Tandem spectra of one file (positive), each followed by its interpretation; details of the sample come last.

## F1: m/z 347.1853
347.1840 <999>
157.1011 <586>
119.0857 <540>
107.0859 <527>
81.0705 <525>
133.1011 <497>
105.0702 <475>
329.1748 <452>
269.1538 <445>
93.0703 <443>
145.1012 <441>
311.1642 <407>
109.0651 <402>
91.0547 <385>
Composition C20H27O5+; not identified further. Elutes at 9.2 min.
Fragment ions: 81.0705 C6H9+; 91.0547 C7H7+; 93.0703 C7H9+; 105.0702 C8H9+; 107.0859 C8H11+; 109.0651 C7H9O+; 119.0857 C9H11+; 157.1011 C12H13+; 269.1538 C18H21O2+ (loss of C2H6O3); 311.1642 C20H23O3+ (loss of 2 H2O); 329.1748 C20H25O4+ (loss of H2O); 347.1840 precursor

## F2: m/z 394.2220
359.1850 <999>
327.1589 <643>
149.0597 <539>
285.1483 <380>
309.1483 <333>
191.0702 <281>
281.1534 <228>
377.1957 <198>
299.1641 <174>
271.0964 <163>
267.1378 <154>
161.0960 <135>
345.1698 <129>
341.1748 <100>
C21H32NO6+; most likely C21H28O6 as [M+NH4]+. No structure assigned. Elutes at 9.2 min.
Fragment ions: 149.0597 C9H9O2+; 161.0960 C11H13O+; 191.0702 C11H11O3+; 267.1378 C18H19O2+; 281.1534 C19H21O2+; 285.1483 C18H21O3+; 299.1641 C19H23O3+ (loss of C2H9NO3); 309.1483 C20H21O3+ (loss of CH11NO3); 327.1589 C20H23O4+ (loss of CH9NO2); 341.1748 C21H25O4+ (loss of 2 H2O + NH3); 345.1698 C20H25O5+ (loss of CH7NO); 359.1850 C21H27O5+ (loss of H2O + NH3); 377.1957 C21H29O6+ (loss of NH3)

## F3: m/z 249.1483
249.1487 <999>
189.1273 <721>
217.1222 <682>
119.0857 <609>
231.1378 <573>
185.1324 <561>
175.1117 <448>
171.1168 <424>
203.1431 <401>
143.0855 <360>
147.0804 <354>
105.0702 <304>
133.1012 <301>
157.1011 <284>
Composition C15H21O3+; not identified further. Elutes at 9.3 min.
Fragment ions: 105.0702 C8H9+; 119.0857 C9H11+; 143.0855 C11H11+; 147.0804 C10H11O+; 157.1011 C12H13+ (loss of C3H8O3); 171.1168 C13H15+ (loss of C2H6O3); 175.1117 C12H15O+ (loss of C3H6O2); 185.1324 C14H17+ (loss of CH2O2 + H2O); 189.1273 C13H17O+ (loss of C2H4O2); 203.1431 C14H19O+ (loss of CH2O2); 217.1222 C14H17O2+ (loss of CH4O); 231.1378 C15H19O2+ (loss of H2O); 249.1487 precursor

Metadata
Source given for the study: environmental samples
Acquired on: Q Exactive
Material: seawater dissolved organic matter
Method: DDA acquisition, positive mode
Data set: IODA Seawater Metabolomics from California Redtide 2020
